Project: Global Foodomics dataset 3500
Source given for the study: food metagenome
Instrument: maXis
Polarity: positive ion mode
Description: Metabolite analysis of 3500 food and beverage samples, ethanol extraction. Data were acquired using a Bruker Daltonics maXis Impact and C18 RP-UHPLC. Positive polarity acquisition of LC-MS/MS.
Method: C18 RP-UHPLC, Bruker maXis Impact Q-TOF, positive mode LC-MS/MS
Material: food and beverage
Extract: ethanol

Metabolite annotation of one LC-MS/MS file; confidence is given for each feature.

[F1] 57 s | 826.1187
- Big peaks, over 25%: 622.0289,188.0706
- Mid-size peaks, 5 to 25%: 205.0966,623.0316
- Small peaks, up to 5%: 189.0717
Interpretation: Unknown.

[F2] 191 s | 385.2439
- Big peaks, over 25%: 127.0855 [C6H11N2O+],155.0813 [C7H11N2O2+]
- Mid-size peaks, 5 to 25%: 240.1703 [C12H22N3O2+],183.1501,156.0829,231.1212 [C11H19O5+],110.0707 [C5H8N3+],128.0898,129.1052
Interpretation: C18H33N4O5+; most likely C18H32N4O5 as [M+H]+. No structure assigned. Likely class: Polypeptides. Confidence 0.97.

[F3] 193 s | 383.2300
- Big peaks, over 25%: 155.0815 [C7H11N2O2+],127.0855 [C6H11N2O+]
- Mid-size peaks, 5 to 25%: 240.1679,268.1695,231.1218 [C11H19O5+],70.0665,128.0910,156.0823
- Small peaks, up to 5%: 183.1501,110.0724,116.0716
Interpretation: C18H31N4O5+; most likely C18H30N4O5 as [M+H]+. No structure assigned. Likely class: Polypeptides. Confidence 0.96.
Possible structures for C18H30N4O5 [M+H]+ (probability): 21% CCC(C)C(NC(=O)C1CCCN1C(=O)CN)C(=O)N1CCCC1C(=O)O; 8% CC(C)CC(NC(=O)C1CCCN1C(=O)CN)C(=O)N1CCCC1C(=O)O (in silico); 71% something else

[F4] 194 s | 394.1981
- Big peaks, over 25%: 201.1230 [C9H17N2O3+],183.1115 [C9H15N2O2+],120.0811 [C8H10N+],166.0856 [C9H12NO2+]
- Mid-size peaks, 5 to 25%: 156.1005 [C8H14NO2+],102.0548 [C4H8NO2+],72.0814 [C4H10N+],138.0910 [C8H12NO+],84.0440 [C4H6NO+],202.1224,373.2285,169.1335,226.1172,121.0835
Interpretation: Level 3: C19H27N3O6 | [M+H]+ | Glu-Val-Phe or isomer | CC(C)C(N=C(O)C(N)CCC(=O)O)C(O)=NC(Cc1ccccc1)C(=O)O. Compound class: Polypeptides.

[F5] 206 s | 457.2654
- Big peaks, over 25%: 181.0966 [C9H13N2O2+],209.0919 [C10H13N2O3+],169.1330 [C9H17N2O+],199.1076 [C9H15N2O3+],231.1697 [C11H23N2O3+],197.1280 [C10H17N2O2+]
- Mid-size peaks, 5 to 25%: 70.0659 [C4H8N+],328.2203 [C16H30N3O4+],227.1004,182.0999,72.0811 [C4H10N+],280.1651 [C14H22N3O3+],102.0555 [C4H8NO2+],170.1368
Interpretation: C21H37N4O7+; most likely C21H36N4O7 as [M+H]+. No structure assigned. Likely class: Polypeptides. Confidence 1.00.
Possible structures for C21H36N4O7 [M+H]+ (probability): 7% CC(C)CC(NC(=O)C(NC(=O)C1CCCN1C(=O)C(N)CCC(=O)O)C(C)C)C(=O)O (in silico); 4% CCC(C)C(NC(=O)C(NC(=O)C1CCCN1C(=O)C(N)CCC(=O)O)C(C)C)C(=O)O (in silico); 89% something else

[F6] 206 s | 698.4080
- Big peaks, over 25%: 312.1922,528.3044,217.1181,318.1657,482.2944,183.1491 [C10H19N2O+]
- Mid-size peaks, 5 to 25%: 268.1641 [C13H22N3O3+],211.1442 [C11H19N2O2+],313.1965,483.3013 [C20H43N4O9+],294.1810 [C15H24N3O3+],383.2326 [C23H31N2O3+],529.3043,171.1131 [C8H15N2O2+]
Interpretation: C32H56N7O10+; most likely C32H55N7O10 as [M+H]+. No structure assigned. Likely class: Polypeptides. Confidence 0.99.

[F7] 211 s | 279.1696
- Big peaks, over 25%: 120.0802 [C8H10N+],161.0596 [C10H9O2+]
- Mid-size peaks, 5 to 25%: 86.0961 [C5H12N+],189.0547,147.0426,103.0549,133.0642 [C9H9O+],171.0445,121.0832,217.0488,115.0514
- Small peaks, up to 5%: 175.0397,143.0486 [C10H7O+],166.0849
Interpretation: C15H23N2O3+; most likely C15H22N2O3 as [M+H]+. No structure assigned. Likely class: Carboxylic acids and derivatives. Confidence 0.95.
Possible structures for C15H22N2O3 [M+H]+ (probability): 4% H-Leu-Phe-OH, CC(C)CC(N)C(=O)NC(Cc1ccccc1)C(=O)O; 3% H-Phe-Leu-OH, CC(C)CC(NC(=O)C(N)Cc1ccccc1)C(=O)O; 3% Phenylalanylisoleucine, CCC(C)C(NC(=O)C(N)Cc1ccccc1)C(=O)O; 90% something else

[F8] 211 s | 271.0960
- Big peaks, over 25%: 211.0751 [C14H11O2+ (loss of C2H4O2)],147.0436 [C9H7O2+],239.0694 [C15H11O3+ (loss of CH4O)],165.0689 [C13H9+],271.0935 [precursor],240.0749,243.0989
- Mid-size peaks, 5 to 25%: 183.0805 [C13H11O+ (loss of C3H4O3)],212.0788,137.0600 [C8H9O2+],141.0685 [C11H9+],161.0617,256.0711 [C15H12O4+•],255.0616
Interpretation: The ion is C16H15O4+. Confidence 1.00.

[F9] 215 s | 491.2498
- Big peaks, over 25%: 199.1065 [C9H15N2O3+],227.1024 [C10H15N2O4+],201.1230 [C9H17N2O3+]
- Mid-size peaks, 5 to 25%: 166.0864 [C9H12NO2+],326.1713 [C15H24N3O5+],263.1385 [C14H19N2O3+],70.0658 [C4H8N+],187.1067 [C8H15N2O3+],228.1026,200.1117,265.1529 [C14H21N2O3+],183.1119 [C9H15N2O2+],229.1158,382.6998
Interpretation: C24H35N4O7+; most likely C24H34N4O7 as [M+H]+. No structure assigned. Confidence 0.95.
Possible structures for C24H34N4O7 [M+H]+ (probability): 13% CC(C)C(NC(=O)C(CCC(=O)O)NC(=O)C1CCCN1)C(=O)NC(Cc1ccccc1)C(=O)O (in silico); 87% something else

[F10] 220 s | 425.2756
- Big peaks, over 25%: 211.1432 [C11H19N2O2+],169.1332 [C9H17N2O+],183.1490 [C10H19N2O+],197.1278 [C10H17N2O2+],116.0708 [C5H10NO2+]
- Mid-size peaks, 5 to 25%: 310.2125 [C16H28N3O3+],70.0663,312.1923,86.0961 [C5H12N+],170.1345,215.1379 [C10H19N2O3+],198.1316,98.0593 [C5H8NO+],126.0543 [C6H8NO2+]
Interpretation: C21H37N4O5+; most likely C21H36N4O5 as [M+H]+. No structure assigned. Confidence 1.00.
Possible structures for C21H36N4O5 [M+H]+ (probability): 14% CC(C)CC(N)C(=O)N1CCCC1C(=O)NC(C(=O)N1CCCC1C(=O)O)C(C)C (in silico); 4% CCC(C)C(N)C(=O)N1CCCC1C(=O)NC(C(=O)N1CCCC1C(=O)O)C(C)C (in silico); 82% something else

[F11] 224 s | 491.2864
- Big peaks, over 25%: 229.1545 [C11H21N2O3+],136.0747 [C8H10NO+]
- Mid-size peaks, 5 to 25%: 235.1434 [C13H19N2O2+],230.1613,70.0662,183.1504
- Small peaks, up to 5%: 137.0770,116.0694,190.1218
Interpretation: The ion is C25H39N4O6+. Likely class: Carboxylic acids and derivatives. Confidence 0.99.

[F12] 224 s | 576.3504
- Big peaks, over 25%: 223.1543,251.1506,183.1493 [C10H19N2O+],211.1434 [C11H19N2O2+],326.2091,110.0715 [C5H8N3+]
- Mid-size peaks, 5 to 25%: 576.3523 [precursor],224.1569,229.1512,178.1342 [C10H16N3+],116.0704 [C5H10NO2+],212.1458,184.1520,461.2884
Interpretation: C28H46N7O6+; most likely C28H45N7O6 as [M+H]+. No structure assigned. Likely class: Polypeptides. Confidence 0.97.
Possible structures for C28H45N7O6 [M+H]+ (probability): 30% CC(C)CC(NC(=O)C1CCCN1C(=O)C(CC(C)C)NC(=O)C(N)Cc1cnc[nH]1)C(=O)N1CCCC1C(=O)O; 4% CC(C)CC(N)C(=O)NC(Cc1cnc[nH]1)C(=O)N1CCCC1C(=O)NC(CC(C)C)C(=O)N1CCCC1C(=O)O (in silico); 66% something else

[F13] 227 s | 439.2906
- Big peaks, over 25%: 229.1550 [C11H21N2O3+],326.2059 [C16H28N3O4+]
- Mid-size peaks, 5 to 25%: 326.1722,211.1449,70.0655 [C4H8N+],263.1382 [C14H19N2O3+],169.1320,183.1508,230.1565,126.0551 [C6H8NO2+],327.2062 [C20H27N2O2+],129.0992,98.0599 [C5H8NO+],195.1082 [C5H15N4O4+]
Interpretation: C22H39N4O5+; most likely C22H38N4O5 as [M+H]+. No structure assigned. Likely class: Polypeptides. Confidence 0.96.
Possible structures for C22H38N4O5 [M+H]+ (probability): 13% CC(C)CC(N)C(=O)N1CCCC1C(=O)N1CCCC1C(=O)NC(CC(C)C)C(=O)O; 6% CCC(C)C(N)C(=O)N1CCCC1C(=O)N1CCCC1C(=O)NC(CC(C)C)C(=O)O (in silico); 5% CCC(C)C(N)C(=O)N1CCCC1C(=O)N1CCCC1C(=O)NC(C(=O)O)C(C)CC (in silico); 4% CCC(C)C(NC(=O)C1CCCN1C(=O)C1CCCN1C(=O)C(N)CC(C)C)C(=O)O (in silico); 72% something else

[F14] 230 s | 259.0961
- Big peaks, over 25%: 181.0642 [C13H9O+ (loss of C2H6O3)],199.0745 [C13H11O2+ (loss of C2H4O2)],153.0700 [C12H9+],227.0707 [C14H11O3+ (loss of CH4O)],152.0606 [C12H8+•],171.0784,135.0427 [C8H7O2+],107.0482 [C7H7O+],157.0645 [C11H9O+]
- Mid-size peaks, 5 to 25%: 134.0370,128.0606,209.0610,182.0708,129.0682
Interpretation: Isorhapontigenin, C15H14O4, [M+H]+, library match (level 2). SMILES COc1cc(C=Cc2cc(O)cc(O)c2)ccc1O. Class: Phenylpropanoids and polyketides > Stilbenes.

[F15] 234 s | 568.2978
- Big peaks, over 25%: 169.1329 [C9H17N2O+],328.2224 [C16H30N3O4+],338.1355,197.1278 [C10H17N2O2+]
- Mid-size peaks, 5 to 25%: 409.2051 [C19H29N4O6+],437.2016 [C20H29N4O7+],230.1128 [C9H16N3O4+],170.1367,329.2249,231.1690 [C11H23N2O3+],70.0654 [C4H8N+],255.0961 [C11H15N2O5+],241.0819 [C10H13N2O5+],213.0888
Interpretation: C26H42N5O9+; most likely C26H41N5O9 as [M+H]+. No structure assigned. Likely class: Polypeptides. Confidence 0.96.
Possible structures for C26H41N5O9 [M+H]+ (probability): 8% CC(C)CC(NC(=O)C(NC(=O)C1CCCN1C(=O)C(CCC(=O)O)NC(=O)C1CCC(=O)N1)C(C)C)C(=O)O (in silico); 3% CCC(C)C(NC(=O)C(NC(=O)C1CCCN1C(=O)C(CCC(=O)O)NC(=O)C1CCC(=O)N1)C(C)C)C(=O)O (in silico); 89% something else

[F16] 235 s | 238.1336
- Big peaks, over 25%: 133.0754 [C8H9N2+],238.1327 [precursor],106.0644 [C7H8N+],108.0806 [C7H10N+],223.1215,116.0487 [C8H6N+]
- Mid-size peaks, 5 to 25%: 91.0528,130.0654 [C9H8N+],196.0845,93.0578,132.0685,157.0781,197.0953,134.0599
Interpretation: C15H16N3+; most likely C15H15N3 as [M+H]+. No structure assigned. Confidence 0.86.

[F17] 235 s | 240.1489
- Big peaks, over 25%: 133.0757 [C8H9N2+],240.1487 [precursor],106.0648 [C7H8N+],108.0812 [C7H10N+],116.0489 [C8H6N+],223.1224 [C15H15N2+ (loss of NH3)],238.1338
- Mid-size peaks, 5 to 25%: 134.0586,91.0554,224.1267,118.0641 [C8H8N+],134.0771,196.0868,132.0688
Interpretation: C15H17N3, seen as [M+H]+. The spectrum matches Ditolylguanidine, Cc1ccccc1NC(=N)Nc1ccccc1C (MSI level 2). Belongs to Benzenoids / Benzene and substituted derivatives.

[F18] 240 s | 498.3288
- Big peaks, over 25%: 155.0810 [C7H11N2O2+],127.0862 [C6H11N2O+],268.1649 [C13H22N3O3+]
- Mid-size peaks, 5 to 25%: 240.1717,367.2344,339.2385 [C17H31N4O3+],156.0829,269.1686
- Small peaks, up to 5%: 183.1478 [C10H19N2O+],231.1689 [C11H23N2O3+],70.0658,241.1754,86.0961
Interpretation: C24H44N5O6+; most likely C24H43N5O6 as [M+H]+. No structure assigned. Likely class: Polypeptides. Confidence 0.97.

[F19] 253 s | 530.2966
- Big peaks, over 25%: 229.1548 [C11H21N2O3+],155.0819 [C7H11N2O2+]
- Mid-size peaks, 5 to 25%: 127.0862 [C6H11N2O+],230.1555,70.0667,302.1493 [C16H20N3O3+],120.0785,284.1391 [C16H18N3O2+],183.1485 [C10H19N2O+],376.2240,274.1575 [C20H20N+],419.1415
- Small peaks, up to 5%: 156.0863,245.1312
Interpretation: C27H40N5O6+; most likely C27H39N5O6 as [M+H]+. No structure assigned. Likely class: Polypeptides. Confidence 0.99.
Possible structures for C27H39N5O6 [M+H]+ (probability): 49% CCC(C)C(NC(=O)C1CCCN1C(=O)C(Cc1ccccc1)NC(=O)C1CCCN1C(=O)CN)C(=O)O; 21% CC(C)CC(NC(=O)C1CCCN1C(=O)C(Cc1ccccc1)NC(=O)C1CCCN1C(=O)CN)C(=O)O; 30% something else

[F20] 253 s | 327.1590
- Big peaks, over 25%: 137.0592 [C8H9O2+]
- Mid-size peaks, 5 to 25%: 163.0733,133.0641 [C9H9O+],131.0485 [C9H7O+],135.0785,145.0650 [C10H9O+],138.0627,151.0766,175.0748 [C11H11O2+],189.0895 [C12H13O2+]
- Small peaks, up to 5%: 137.0248,105.0704 [C8H9+],107.0502,263.1047
Interpretation: The ion is C20H23O4+. Confidence 1.00.
Possible structures (probability): 30% Secoisolariciresinol, COc1cc(CC(CO)C(CO)Cc2ccc(O)c(OC)c2)ccc1O as [M+H-2H2O]+; 3% COc1ccc2c(c1)CC(C1COc3ccc(OC)cc3C1)CO2 as [M+H]+; 67% something else

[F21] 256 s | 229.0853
- Big peaks, over 25%: 107.0492 [C7H7O+],165.0697 [C13H9+ (loss of CH2O2 + H2O)],135.0428 [C8H7O2+ (loss of C6H6O)],153.0697 [C12H9+ (loss of C2H4O3)],183.0789 [C13H11O+ (loss of CH2O2)]
- Mid-size peaks, 5 to 25%: 120.0562 [C8H8O+•],136.0500,155.0849 [C12H11+ (loss of C2H2O3)],119.0494 [C8H7O+],229.0835 [precursor],91.0536 [C7H7+],181.0655,168.0576,157.0654
Interpretation: C14H13O3+; most likely C14H12O3 as [M+H]+. No structure assigned. Likely class: Stilbenes. Confidence 0.99.
Possible structures for C14H12O3 [M+H]+ (probability): 29% Resveratrol, Oc1ccc(C=Cc2cc(O)cc(O)c2)cc1; 8% 3-[(E)-2-(3-hydroxyphenyl)ethenyl]benzene-1,2-diol, Oc1cccc(C=Cc2cccc(O)c2O)c1; 7% 4-[(E)-2-(4-hydroxyphenyl)ethenyl]benzene-1,2-diol, Oc1ccc(C=Cc2ccc(O)c(O)c2)cc1; 56% something else

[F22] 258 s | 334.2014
- Big peaks, over 25%: 177.0545 [C10H9O3+],145.0275 [C9H5O2+],98.0958 [C6H12N+],140.1423 [C9H18N+]
- Mid-size peaks, 5 to 25%: 158.1535 [C9H20NO+],149.0593 [C9H9O2+],178.0552,334.2009 [precursor],105.0309,146.0312
- Small peaks, up to 5%: 117.0304
Interpretation: C19H28NO4+; most likely C19H27NO4 as [M+H]+. No structure assigned. Likely class: Cinnamic acids and derivatives. Confidence 0.94.
Possible structures for C19H27NO4 [M+H]+ (probability): 13% COc1cc(C=CC(=O)OC(C)CC2CCCC(C)N2)ccc1O (in silico); 87% something else

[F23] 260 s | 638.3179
- Big peaks, over 25%: 227.1022 [C10H15N2O4+],374.1706 [C19H24N3O5+],638.3193 [precursor],245.1270 [C14H17N2O2+],326.1712 [C15H24N3O5+],217.1331 [C13H17N2O+],491.2495 [C24H35N4O7+],120.0802 [C8H10N+],473.2396,445.2416 [C23H33N4O5+],199.1076 [C9H15N2O3+]
- Mid-size peaks, 5 to 25%: 201.1223 [C9H17N2O3+],375.1742,265.1536 [C14H21N2O3+]
Interpretation: C33H44N5O8+; most likely C33H43N5O8 as [M+H]+. No structure assigned. Confidence 0.99.
Possible structures for C33H43N5O8 [M+H]+ (probability): 22% CC(C)C(NC(=O)C(CCC(=O)O)NC(=O)C1CCCN1C(=O)C(N)Cc1ccccc1)C(=O)NC(Cc1ccccc1)C(=O)O (in silico); 78% something else

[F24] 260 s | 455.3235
- Big peaks, over 25%: 183.1489 [C10H19N2O+],211.1439 [C11H19N2O2+],342.2370 [C17H32N3O4+],245.1854 [C12H25N2O3+]
- Mid-size peaks, 5 to 25%: 70.0652 [C4H8N+],455.3246 [precursor],184.1519,324.2319 [C22H30NO+],86.0966 [C5H12N+],212.1489,343.2435
- Small peaks, up to 5%: 246.1883,229.1529 [C11H21N2O3+],71.0672
Interpretation: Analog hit: diprotin A | CCC(C)C(N)C(=O)N1CCCC1C(=O)NC(C(=O)O)C(C)CC | [M+H]+ | delta +113.0841 | +C6H11NO. (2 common, 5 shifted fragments) Likely C23H42N4O5, observed as [M+H]+. The link is tentative.

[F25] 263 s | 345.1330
- Big peaks, over 25%: 285.1105 [C17H17O4+ (loss of C2H4O2)],253.0846 [C16H13O3+ (loss of C3H8O3)],225.0901 [C15H13O2+],161.0585 [C10H9O2+],221.0597,267.1013 [C17H15O3+ (loss of C2H6O3)]
- Mid-size peaks, 5 to 25%: 137.0588 [C8H9O2+],203.0687 [C12H11O3+],286.1143,238.0609 [C15H10O3+•],270.0877 [C16H14O4+•],254.0914,193.0634 [C14H9O+],224.0817 [C15H12O2+•]
Interpretation: The ion is C19H21O6+. Confidence 1.00.

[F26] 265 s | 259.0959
- Big peaks, over 25%: 181.0642 [C13H9O+ (loss of C2H6O3)],199.0742 [C13H11O2+ (loss of C2H4O2)],153.0688 [C12H9+],107.0484 [C7H7O+],227.0690 [C14H11O3+ (loss of CH4O)],135.0433 [C8H7O2+]
- Mid-size peaks, 5 to 25%: 152.0614 [C12H8+•],157.0645 [C11H9O+],171.0798 [C12H11O+ (loss of C3H4O3)],134.0353 [C8H6O2+•],198.0662 [C13H10O2+•],182.0684,129.0687 [C10H9+],209.0606
Interpretation: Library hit: Isorhapontigenin; C15H14O4; [M+H]+; COc1cc(C=Cc2cc(O)cc(O)c2)ccc1O. Ambiguous: Rhapontigenin (COc1ccc(C=Cc2cc(O)cc(O)c2)cc1O) fits too. (Stilbenes)

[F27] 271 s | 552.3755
- Big peaks, over 25%: 229.1540 [C11H21N2O3+],211.1433 [C11H19N2O2+],183.1487 [C10H19N2O+]
- Mid-size peaks, 5 to 25%: 324.2288,552.3743 [precursor],230.1549,342.2376 [C17H32N3O4+],70.0659,212.1446,86.0952 [C5H12N+],439.2923
- Small peaks, up to 5%: 421.2803 [C22H37N4O4+],184.1507,306.2161 [C17H28N3O2+]
Interpretation: C28H50N5O6+; most likely C28H49N5O6 as [M+H]+. No structure assigned. Likely class: Carboxylic acids and derivatives. Confidence 0.97.
Possible structures for C28H49N5O6 [M+H]+ (probability): 33% CC(C)CC(N)C(=O)N1CCCC1C(=O)NC(CC(C)C)C(=O)N1CCCC1C(=O)NC(CC(C)C)C(=O)O; 10% CCC(C)C(N)C(=O)N1CCCC1C(=O)NC(C(=O)N1CCCC1C(=O)NC(C(=O)O)C(C)CC)C(C)CC (in silico); 57% something else

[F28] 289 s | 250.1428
- Big peaks, over 25%: 120.0808 [C8H10N+]
- Mid-size peaks, 5 to 25%: 121.0839,166.0859 [C9H12NO2+ (loss of C5H8O)],103.0551
- Small peaks, up to 5%: 131.0471
Interpretation: The ion is C14H20NO3+. Likely class: Carboxylic acids and derivatives. Confidence 1.00.

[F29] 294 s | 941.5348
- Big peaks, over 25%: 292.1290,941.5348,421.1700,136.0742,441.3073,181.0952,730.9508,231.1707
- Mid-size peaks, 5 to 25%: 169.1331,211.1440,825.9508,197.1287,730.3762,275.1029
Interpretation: Unassigned.

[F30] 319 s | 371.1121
- Big peaks, over 25%: 283.0956 [C17H15O4+ (loss of C3H4O3)],311.0913 [C18H15O5+ (loss of C2H4O2)],353.1019 [C20H17O6+ (loss of H2O)],325.1074 [C19H17O5+ (loss of CH2O2)],268.0711 [C16H12O4+•],310.0831 [C18H14O5+•]
- Mid-size peaks, 5 to 25%: 284.0939,312.0948,326.1101,307.0979,297.1123 [C18H17O4+ (loss of C2H2O3)],354.1031,293.0809 [C18H13O4+ (loss of C2H6O3)],338.0806
Interpretation: The ion is C20H19O7+. Confidence 1.00.

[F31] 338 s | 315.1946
- Big peaks, over 25%: 147.0799 [C10H11O+]
- Mid-size peaks, 5 to 25%: 149.0953 [C10H13O+],148.0816,163.1118 [C11H15O+],119.0484 [C8H7O+]
- Small peaks, up to 5%: 187.1104 [C13H15O+],145.1023,149.0582,161.0963,121.1026,119.0846,135.1155
Interpretation: The ion is C20H27O3+. Confidence 1.00.

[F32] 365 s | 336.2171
- Big peaks, over 25%: 136.0752 [C8H10NO+ tyrosine immonium],165.0536 [C9H9O3+],123.0441 [C7H7O2+]
- Mid-size peaks, 5 to 25%: 182.0799 [C9H12NO3+],147.0408,119.0495 [C8H7O+],137.0791
- Small peaks, up to 5%: 95.0486 [C6H7O+],334.2354,91.0541 [C7H7+ benzyl/tropylium]
Interpretation: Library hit: C10:0 N-Acyl Tyrosine; C19H29NO4; [M+H]+; O=C(CCCCCCCCC)NC(Cc1ccc(O)cc1)C(=O)O. Compound class: Carboxylic acids and derivatives.

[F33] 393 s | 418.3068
- Big peaks, over 25%: 156.0760 [C6H10N3O2+],110.0706 [C5H8N3+]
- Mid-size peaks, 5 to 25%: 418.3068 [precursor],111.0741,157.0788
Interpretation: C24H40N3O3+; most likely C24H39N3O3 as [M+H]+. No structure assigned. Likely class: Carboxylic acids and derivatives. Confidence 0.98.
